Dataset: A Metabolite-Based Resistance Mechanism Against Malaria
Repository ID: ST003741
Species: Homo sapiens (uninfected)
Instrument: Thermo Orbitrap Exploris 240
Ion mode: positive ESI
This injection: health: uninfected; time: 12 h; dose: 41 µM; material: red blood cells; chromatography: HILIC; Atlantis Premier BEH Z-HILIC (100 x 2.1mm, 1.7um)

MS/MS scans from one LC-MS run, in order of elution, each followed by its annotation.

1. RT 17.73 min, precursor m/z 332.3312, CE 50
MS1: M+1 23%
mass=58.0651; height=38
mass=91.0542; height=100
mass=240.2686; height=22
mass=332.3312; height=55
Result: [M]+ of C23H42N: Benzyl-dimethyl-tetradecylammonium, CCCCCCCCCCCCCC[N+](C)(C)Cc1ccccc1, or an isomer much like it. Class: Benzene and substituted derivatives.
Assigned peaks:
  332.3312 precursor
  240.2686 C16H34N+
  91.0542 C7H7+
  58.0651 C3H8N+
Candidates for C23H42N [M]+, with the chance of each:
  Benzyl-dimethyl-tetradecylammonium, CCCCCCCCCCCCCC[N+](C)(C)Cc1ccccc1, p=96%
  other, p=4%

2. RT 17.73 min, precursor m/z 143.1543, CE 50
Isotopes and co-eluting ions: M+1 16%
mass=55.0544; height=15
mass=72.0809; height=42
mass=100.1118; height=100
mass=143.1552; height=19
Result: Ion formula C8H19N2+; adduct and structure open.
Assigned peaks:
  143.1552 precursor
  100.1118 C6H14N+
  72.0809 C4H10N+
  55.0544 C4H7+

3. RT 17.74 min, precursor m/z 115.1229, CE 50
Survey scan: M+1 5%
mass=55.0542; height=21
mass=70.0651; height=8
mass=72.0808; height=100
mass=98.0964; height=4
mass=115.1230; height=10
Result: Ion C6H15N2+, likely [M+H]+ of C6H14N2; structure open.
Assigned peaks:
  115.1230 precursor
  98.0964 C6H12N+
  72.0808 C4H10N+
  70.0651 C4H8N+
  55.0542 C4H7+
Candidates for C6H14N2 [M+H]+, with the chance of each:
  2,4,5-trimethylimidazolidine, CC1NC(C)C(C)N1, p=5%
  2-methyl-1,3-diazepane, CC1NCCCCN1, p=4%
  N'-ethenylbutane-1,4-diamine, C=CNCCCCN, p=4%
  2-(aziridin-1-yl)-2-methylpropan-1-amine, CC(C)(CN)N1CC1, p=3%
  other, p=84%

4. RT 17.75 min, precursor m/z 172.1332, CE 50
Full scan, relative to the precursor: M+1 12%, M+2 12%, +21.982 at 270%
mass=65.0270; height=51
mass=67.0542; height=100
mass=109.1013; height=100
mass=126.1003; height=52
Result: Ion formula C9H18NO2+; adduct and structure open. Class: Carboxylic acids and derivatives.
Assigned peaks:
  109.1013 C8H13+
  67.0542 C5H7+

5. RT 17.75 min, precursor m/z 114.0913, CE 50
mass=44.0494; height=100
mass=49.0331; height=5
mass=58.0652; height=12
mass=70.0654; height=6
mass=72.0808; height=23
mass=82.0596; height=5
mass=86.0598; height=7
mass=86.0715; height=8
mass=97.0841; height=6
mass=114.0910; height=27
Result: Ion formula C6H12NO+; adduct and structure open.
Assigned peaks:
  114.0910 precursor
  86.0598 C4H8NO+
  72.0808 C4H10N+
  70.0654 C4H8N+
  58.0652 C3H8N+
  44.0494 C2H6N+

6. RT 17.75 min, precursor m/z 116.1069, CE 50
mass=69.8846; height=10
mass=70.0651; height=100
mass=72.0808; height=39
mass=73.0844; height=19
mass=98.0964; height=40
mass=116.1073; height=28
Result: Ion formula C6H14NO+; adduct and structure open.
Assigned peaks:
  116.1073 precursor
  98.0964 C6H12N+
  72.0808 C4H10N+
  70.0651 C4H8N+

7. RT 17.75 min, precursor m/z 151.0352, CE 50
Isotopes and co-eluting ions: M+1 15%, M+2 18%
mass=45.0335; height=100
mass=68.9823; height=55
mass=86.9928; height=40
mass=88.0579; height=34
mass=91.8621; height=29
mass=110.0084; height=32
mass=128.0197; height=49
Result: No confident match or formula.

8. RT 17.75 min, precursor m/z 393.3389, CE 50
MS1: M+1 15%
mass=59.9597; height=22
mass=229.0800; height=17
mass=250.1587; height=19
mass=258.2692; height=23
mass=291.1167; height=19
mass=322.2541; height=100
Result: No annotation.

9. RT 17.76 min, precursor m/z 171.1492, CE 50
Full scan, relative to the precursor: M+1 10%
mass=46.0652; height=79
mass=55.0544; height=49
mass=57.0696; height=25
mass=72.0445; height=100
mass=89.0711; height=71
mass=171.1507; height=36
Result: [M+H]+ of C9H18N2O: 3-Cyclohexyl-1,1-dimethylurea, CN(C)C(=O)NC1CCCCC1. Class: Organic carbonic acids and derivatives.
Assigned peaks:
  171.1507 precursor
  89.0711 C3H9N2O+
  72.0445 C3H6NO+
  57.0696 C4H9+
  55.0544 C4H7+
  46.0652 C2H8N+
Candidates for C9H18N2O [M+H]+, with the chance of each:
  3-Cyclohexyl-1,1-dimethylurea, CN(C)C(=O)NC1CCCCC1, p=91%
  other, p=9%

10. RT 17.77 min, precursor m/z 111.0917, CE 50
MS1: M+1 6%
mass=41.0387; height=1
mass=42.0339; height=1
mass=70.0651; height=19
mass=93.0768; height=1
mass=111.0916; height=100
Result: Ion formula C6H11N2+; adduct and structure open.
Assigned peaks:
  111.0916 precursor
  70.0651 C4H8N+
  42.0339 C2H4N+
  41.0387 C3H5+

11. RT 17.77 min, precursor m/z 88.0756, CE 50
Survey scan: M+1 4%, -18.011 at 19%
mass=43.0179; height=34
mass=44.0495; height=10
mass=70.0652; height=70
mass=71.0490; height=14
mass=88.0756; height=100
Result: Ion C4H10NO+, likely [M+H]+ of C4H9NO; structure open.
Assigned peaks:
  88.0756 precursor
  71.0490 C4H7O+
  70.0652 C4H8N+
  44.0495 C2H6N+
  43.0179 C2H3O+
Candidates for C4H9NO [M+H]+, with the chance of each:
  3-aminobutan-2-one, CC(=O)C(C)N, p=23%
  4-iminobutan-2-ol, CC(O)CC=N, p=3%
  other, p=74%

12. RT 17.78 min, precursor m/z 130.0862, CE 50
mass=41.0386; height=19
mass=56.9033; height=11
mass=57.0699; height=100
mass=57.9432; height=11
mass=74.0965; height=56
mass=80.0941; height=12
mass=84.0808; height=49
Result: Ion C6H12NO2+, likely [M+H]+ of C6H11NO2; structure open.
Assigned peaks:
  84.0808 C5H10N+
  74.0965 C4H12N+
  57.0699 C4H9+
  41.0386 C3H5+
Candidates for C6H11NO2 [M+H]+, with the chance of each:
  Pipecolic acid, O=C(O)C1CCCCN1, p=21%
  2-imino-4-methylpentanoic acid, CC(C)CC(=N)C(=O)O, p=3%
  other, p=76%

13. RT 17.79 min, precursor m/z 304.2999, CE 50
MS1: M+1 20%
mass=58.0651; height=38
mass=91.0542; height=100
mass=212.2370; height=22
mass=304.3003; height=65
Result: [M]+ of C21H38N: Benzododecinium, CCCCCCCCCCCC[N+](C)(C)Cc1ccccc1, or an isomer much like it. Class: Benzene and substituted derivatives.
Assigned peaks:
  304.3003 precursor
  212.2370 C14H30N+
  91.0542 C7H7+
  58.0651 C3H8N+
Candidates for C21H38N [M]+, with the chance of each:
  Benzododecinium, CCCCCCCCCCCC[N+](C)(C)Cc1ccccc1, p=97%
  other, p=3%

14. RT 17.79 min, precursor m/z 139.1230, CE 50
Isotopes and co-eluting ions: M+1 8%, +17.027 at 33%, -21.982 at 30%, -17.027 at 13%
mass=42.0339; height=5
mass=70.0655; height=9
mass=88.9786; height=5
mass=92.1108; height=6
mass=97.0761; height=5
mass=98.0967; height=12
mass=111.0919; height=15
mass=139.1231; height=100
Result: Ion formula C8H15N2+; adduct and structure open.
Assigned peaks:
  139.1231 precursor
  111.0919 C6H11N2+
  98.0967 C6H12N+
  97.0761 C5H9N2+
  70.0655 C4H8N+
  42.0339 C2H4N+

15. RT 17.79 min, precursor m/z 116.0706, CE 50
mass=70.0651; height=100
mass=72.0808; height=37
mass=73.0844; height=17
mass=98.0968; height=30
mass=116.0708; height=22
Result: [M+H]+ of C5H9NO2: Proline, O=C(O)C1CCCN1. Class: Carboxylic acids and derivatives.
Assigned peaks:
  116.0708 precursor
  72.0808 C4H10N+
  70.0651 C4H8N+ pyrrolinium (proline/pyrrolidine immonium)
Candidates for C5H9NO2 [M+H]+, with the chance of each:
  Proline, O=C(O)C1CCCN1, p=93%
  other, p=7%

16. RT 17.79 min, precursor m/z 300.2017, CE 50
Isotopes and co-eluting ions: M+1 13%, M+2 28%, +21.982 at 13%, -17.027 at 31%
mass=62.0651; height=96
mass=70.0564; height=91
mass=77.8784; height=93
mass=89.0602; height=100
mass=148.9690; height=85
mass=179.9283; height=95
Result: No confident match or formula.

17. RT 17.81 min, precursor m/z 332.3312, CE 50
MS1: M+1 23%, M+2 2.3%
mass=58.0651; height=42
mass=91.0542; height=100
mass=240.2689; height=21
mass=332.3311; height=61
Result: [M]+ of C23H42N: Benzyl-dimethyl-tetradecylammonium, CCCCCCCCCCCCCC[N+](C)(C)Cc1ccccc1, or an isomer much like it. Class: Benzene and substituted derivatives.
Assigned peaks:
  332.3311 precursor
  240.2689 C16H34N+
  91.0542 C7H7+
  58.0651 C3H8N+
Candidates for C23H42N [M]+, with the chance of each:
  Benzyl-dimethyl-tetradecylammonium, CCCCCCCCCCCCCC[N+](C)(C)Cc1ccccc1, p=97%
  other, p=3%

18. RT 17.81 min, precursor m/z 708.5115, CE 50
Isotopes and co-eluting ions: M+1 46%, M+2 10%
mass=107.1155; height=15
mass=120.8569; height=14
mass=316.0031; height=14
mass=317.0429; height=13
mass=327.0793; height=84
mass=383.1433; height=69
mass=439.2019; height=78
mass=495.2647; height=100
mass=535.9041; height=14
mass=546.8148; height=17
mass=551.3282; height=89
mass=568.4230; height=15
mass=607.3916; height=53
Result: No confident match or formula.
